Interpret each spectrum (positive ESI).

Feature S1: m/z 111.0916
55.018	1
55.055	2 "C4H7+ (loss of C2H4N2)"
68.050	4 "C4H6N+ (loss of C2H5N)"
68.997	7
69.070	4 "C5H9+ (loss of CH2N2)"
70.065	10 "C4H8N+ (loss of C2H3N)"
83.060	1 "C4H7N2+ (loss of C2H4)"
93.070	1
96.068	2
97.884	1
111.092	100 "C6H11N2+ precursor"
Call: Composition C6H11N2+; not identified further. Estimated probability 0.97. Observed at 43.1 min.

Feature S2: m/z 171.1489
55.055	5 "C4H7+"
70.065	2
71.069	2
72.044	60 "C3H6NO+ (loss of C6H13N)"
83.085	16 "C6H11+ (loss of C3H8N2O)"
89.071	88 "C3H9N2O+ (loss of C6H10)"
111.092	3
112.095	9
171.149	100 "C9H19N2O+ precursor"
Call: Likely formula C9H18N2O ([M+H]+, ion C9H19N2O+). Estimated probability 0.91. Observed at 43.0 min.
Possible structures for C9H18N2O [M+H]+ (probability): 0.28 3-Cyclohexyl-1,1-dimethylurea, CN(C)C(=O)NC1CCCCC1; 0.72 something else

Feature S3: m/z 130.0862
84.044	5 "C4H6NO+ (loss of C2H6O)"
86.006	13
88.076	4
88.112	5
89.060	100 "C4H9O2+ (loss of C2H3N)"
Call: Composition C6H12NO2+; not identified further. Estimated probability 0.98. Observed at 43.0 min.

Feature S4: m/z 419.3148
57.070	54 "C4H9+"
71.086	100 "C5H11+"
85.101	48 "C6H13+"
149.023	89 "C8H5O3+"
167.034	2
Call: The ion is best explained as C26H43O4+. Observed at 42.8 min.

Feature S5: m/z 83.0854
53.003	4
53.039	4 "C4H5+ (loss of C2H6)"
55.055	100 "C4H7+ (loss of C2H4)"
56.050	4
83.085	10 "C6H11+ precursor"
Call: Composition C6H11+; not identified further. Estimated probability 0.99. Observed at 43.0 min.

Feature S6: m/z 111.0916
55.018	1
55.055	2 "C4H7+ (loss of C2H4N2)"
68.050	6 "C4H6N+ (loss of C2H5N)"
68.997	7
69.070	5 "C5H9+ (loss of CH2N2)"
70.065	11 "C4H8N+ (loss of C2H3N)"
83.060	1 "C4H7N2+ (loss of C2H4)"
83.085	1
93.070	1
96.068	1
97.882	1
111.092	100 "C6H11N2+ precursor"
Call: Composition C6H11N2+; not identified further. Estimated probability 0.97. Observed at 42.9 min.

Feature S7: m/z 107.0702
53.035	2
63.044	6 "C2H7O2+ (loss of C2H4O)"
89.060	100 "C4H9O2+ (loss of H2O)"
Call: Composition C4H11O3+; not identified further. Estimated probability 1.00. Observed at 43.0 min.
Possible structures for C4H10O3 [M+H]+ (probability): 0.11 Diethylene glycol, OCCOCCO; 0.08 1,2,4-Butanetriol, OCCC(O)CO; 0.03 3-methoxypropane-1,2-diol, COCC(O)CO; 0.78 something else

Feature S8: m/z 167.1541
81.070	1 "C6H9+ (loss of C4H10N2)"
93.070	1 "C7H9+ (loss of C3H10N2)"
107.086	2 "C8H11+ (loss of C2H8N2)"
109.065	1
110.084	1
111.092	1 "C6H11N2+ (loss of C4H8)"
121.101	1 "C9H13+ (loss of CH6N2)"
122.096	1 "C8H12N+ (loss of C2H7N)"
125.107	1 "C7H13N2+ (loss of C3H6)"
149.096	1
152.131	1
167.154	100 "C10H19N2+ precursor"
Call: Composition C10H19N2+; not identified further. Estimated probability 0.98. Observed at 43.1 min.

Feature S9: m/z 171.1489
55.055	5 "C4H7+"
72.044	62 "C3H6NO+ (loss of C6H13N)"
83.085	19 "C6H11+ (loss of C3H8N2O)"
89.071	88 "C3H9N2O+ (loss of C6H10)"
111.092	3
112.095	10
171.149	100 "C9H19N2O+ precursor"
Call: Likely formula C9H18N2O ([M+H]+, ion C9H19N2O+). Estimated probability 0.91. Observed at 42.9 min.
Possible structures for C9H18N2O [M+H]+ (probability): 0.28 3-Cyclohexyl-1,1-dimethylurea, CN(C)C(=O)NC1CCCCC1; 0.72 something else

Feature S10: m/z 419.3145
53.003	2
57.070	54 "C4H9+"
71.086	100 "C5H11+"
85.101	59 "C6H13+"
149.023	100 "C8H5O3+"
167.034	2
Call: The ion is best explained as C26H43O4+. Observed at 42.9 min.

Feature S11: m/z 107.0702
63.044	9 "C2H7O2+ (loss of C2H4O)"
89.060	100 "C4H9O2+ (loss of H2O)"
104.950	3
Call: Composition C4H11O3+; not identified further. Estimated probability 1.00. Observed at 43.1 min.
Possible structures for C4H10O3 [M+H]+ (probability): 0.11 Diethylene glycol, OCCOCCO; 0.06 1,2,4-Butanetriol, OCCC(O)CO; 0.83 something else

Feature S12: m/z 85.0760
53.970	4
57.070	5
58.065	9 "C3H8N+ (loss of HCN)"
67.054	6
68.050	7 "C4H6N+ (loss of NH3)"
85.076	100 "C4H9N2+ precursor"
Call: Likely formula C4H8N2 ([M+H]+, ion C4H9N2+). Estimated probability 0.93. Observed at 42.9 min.
Possible structures for C4H8N2 [M+H]+ (probability): 0.11 4-aminobutanenitrile, N#CCCCN; 0.89 something else

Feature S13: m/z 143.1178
55.055	2 "C4H7+ (loss of C3H8N2O)"
57.070	1 "C4H9+ (loss of C3H6N2O)"
58.073	1
59.061	4 "C2H7N2+ (loss of C5H8O)"
71.060	5 "C3H7N2+ (loss of C4H8O)"
72.081	1 "C4H10N+ (loss of C3H5NO)"
83.085	1 "C6H11+ (loss of CH4N2O)"
84.081	3 "C5H10N+ (loss of C2H5NO)"
85.065	2 "C5H9O+ (loss of C2H6N2)"
96.081	3 "C6H10N+ (loss of CH5NO)"
97.065	1
97.101	1
102.091	3 "C5H12NO+ (loss of C2H3N)"
109.101	1
125.107	24 "C7H13N2+ (loss of H2O)"
143.118	100 "C7H15N2O+ precursor"
Call: Composition C7H15N2O+; not identified further. Estimated probability 0.92. Observed at 43.0 min.

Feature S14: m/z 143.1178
55.055	2 "C4H7+ (loss of C3H8N2O)"
56.058	1
57.070	1 "C4H9+ (loss of C3H6N2O)"
59.061	4 "C2H7N2+ (loss of C5H8O)"
69.070	1
71.060	5 "C3H7N2+ (loss of C4H8O)"
72.081	2 "C4H10N+ (loss of C3H5NO)"
83.085	1 "C6H11+ (loss of CH4N2O)"
84.081	3 "C5H10N+ (loss of C2H5NO)"
85.065	1 "C5H9O+ (loss of C2H6N2)"
96.081	3 "C6H10N+ (loss of CH5NO)"
97.101	1
101.107	1
102.091	3 "C5H12NO+ (loss of C2H3N)"
125.107	23 "C7H13N2+ (loss of H2O)"
143.118	100 "C7H15N2O+ precursor"
Call: Composition C7H15N2O+; not identified further. Estimated probability 0.92. Observed at 42.9 min.

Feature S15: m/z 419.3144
57.070	56 "C4H9+"
71.086	100 "C5H11+"
85.101	54 "C6H13+"
149.023	96 "C8H5O3+"
167.034	3
Call: Level 4: C26H43O4+. Observed at 43.1 min.

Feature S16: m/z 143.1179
55.055	1 "C4H7+ (loss of C3H8N2O)"
57.070	1 "C4H9+ (loss of C3H6N2O)"
58.074	1
59.061	4 "C2H7N2+ (loss of C5H8O)"
71.060	6 "C3H7N2+ (loss of C4H8O)"
72.081	1 "C4H10N+ (loss of C3H5NO)"
83.085	1 "C6H11+ (loss of CH4N2O)"
84.081	3 "C5H10N+ (loss of C2H5NO)"
85.065	2 "C5H9O+ (loss of C2H6N2)"
96.081	4 "C6H10N+ (loss of CH5NO)"
97.065	1
97.101	1
101.107	1
102.091	2 "C5H12NO+ (loss of C2H3N)"
125.107	24 "C7H13N2+ (loss of H2O)"
126.092	1
143.118	100 "C7H15N2O+ precursor"
Call: Composition C7H15N2O+; not identified further. Estimated probability 0.92. Observed at 42.8 min.

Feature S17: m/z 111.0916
55.018	1
55.055	2 "C4H7+ (loss of C2H4N2)"
68.050	5 "C4H6N+ (loss of C2H5N)"
68.997	8
69.070	4 "C5H9+ (loss of CH2N2)"
70.065	11 "C4H8N+ (loss of C2H3N)"
83.060	1 "C4H7N2+ (loss of C2H4)"
93.070	1
96.068	2
111.092	100 "C6H11N2+ precursor"
Call: Composition C6H11N2+; not identified further. Estimated probability 0.97. Observed at 43.0 min.

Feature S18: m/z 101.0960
53.003	6
55.055	24 "C4H7+ (loss of C2H6O)"
57.070	100 "C4H9+ (loss of C2H4O)"
59.049	5 "C3H7O+ (loss of C3H6)"
59.061	10
60.045	9
Call: Likely formula C6H12O ([M+H]+, ion C6H13O+). Estimated probability 0.91. Observed at 42.9 min.
Possible structures (probability): 0.16 n-Butyl vinyl ether, C=COCCCC as [M+H]+; 0.04 2-Butoxyethanol, CCCCOCCO as [M+H-H2O]+; 0.04 1-ethenoxy-2-methylpropane, C=COCC(C)C as [M+H]+; 0.03 3-methylpentanal, CCC(C)CC=O as [M+H]+; 0.03 3,3-Dimethylbutyraldehyde, CC(C)(C)CC=O as [M+H]+; 0.70 something else

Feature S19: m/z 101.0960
53.003	6
55.055	25 "C4H7+ (loss of C2H6O)"
57.070	100 "C4H9+ (loss of C2H4O)"
59.049	5 "C3H7O+ (loss of C3H6)"
59.061	7
60.045	11
Call: Likely formula C6H12O ([M+H]+, ion C6H13O+). Class: Organooxygen compounds. Estimated probability 0.91. Observed at 43.0 min.
Possible structures (probability): 0.16 n-Butyl vinyl ether, C=COCCCC as [M+H]+; 0.04 2-Butoxyethanol, CCCCOCCO as [M+H-H2O]+; 0.04 1-ethenoxy-2-methylpropane, C=COCC(C)C as [M+H]+; 0.03 3-methylpentanal, CCC(C)CC=O as [M+H]+; 0.03 3,3-Dimethylbutyraldehyde, CC(C)(C)CC=O as [M+H]+; 0.70 something else

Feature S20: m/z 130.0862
84.044	5 "C4H6NO+ (loss of C2H6O)"
86.006	14
88.076	5 "C4H10NO+ (loss of C2H2O)"
88.112	5
89.060	100 "C4H9O2+ (loss of C2H3N)"
130.086	5 "C6H12NO2+ precursor"
Call: Composition C6H12NO2+; not identified further. Estimated probability 0.98. Observed at 43.1 min.

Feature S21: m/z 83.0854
53.003	3
53.039	3
55.055	100 "C4H7+ (loss of C2H4)"
83.086	9 "C6H11+ precursor"
Call: Composition C6H11+; not identified further. Estimated probability 0.99. Observed at 42.8 min.

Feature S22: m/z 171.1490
55.055	6 "C4H7+"
72.044	67 "C3H6NO+ (loss of C6H13N)"
83.086	17 "C6H11+ (loss of C3H8N2O)"
89.071	96 "C3H9N2O+ (loss of C6H10)"
111.092	3
112.095	10
171.149	100 "C9H19N2O+ precursor"
Call: Likely formula C9H18N2O ([M+H]+, ion C9H19N2O+). Estimated probability 0.91. Observed at 43.2 min.
Possible structures for C9H18N2O [M+H]+ (probability): 0.28 3-Cyclohexyl-1,1-dimethylurea, CN(C)C(=O)NC1CCCCC1; 0.72 something else

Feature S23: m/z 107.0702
63.044	6 "C2H7O2+ (loss of C2H4O)"
89.060	100 "C4H9O2+ (loss of H2O)"
94.887	2
101.961	3
102.074	3
103.965	3
Call: Likely formula C4H10O3 ([M+H]+, ion C4H11O3+). Estimated probability 0.70. Observed at 42.8 min.
Possible structures for C4H10O3 [M+H]+ (probability): 0.46 Diethylene glycol, OCCOCCO; 0.17 1,2,4-Butanetriol, OCCC(O)CO; 0.08 3-methoxypropane-1,2-diol, COCC(O)CO; 0.29 something else

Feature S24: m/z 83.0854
53.003	4
53.039	4
55.055	100 "C4H7+ (loss of C2H4)"
56.050	4
83.086	8 "C6H11+ precursor"
Call: Composition C6H11+; not identified further. Estimated probability 0.99. Observed at 43.1 min.

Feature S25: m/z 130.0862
84.045	4 "C4H6NO+ (loss of C2H6O)"
86.006	14
88.076	5 "C4H10NO+ (loss of C2H2O)"
88.112	2
89.060	100 "C4H9O2+ (loss of C2H3N)"
130.086	2 "C6H12NO2+ precursor"
Call: Composition C6H12NO2+; not identified further. Estimated probability 0.98. Observed at 42.9 min.

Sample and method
Species: Mus musculus
Acquired on: Thermo Exactive Plus Orbitrap
Method: HILIC, positive mode
Material: bone marrow-derived macrophages
Time: 9 h
Treatment: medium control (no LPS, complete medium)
Genotype: wild type
Sample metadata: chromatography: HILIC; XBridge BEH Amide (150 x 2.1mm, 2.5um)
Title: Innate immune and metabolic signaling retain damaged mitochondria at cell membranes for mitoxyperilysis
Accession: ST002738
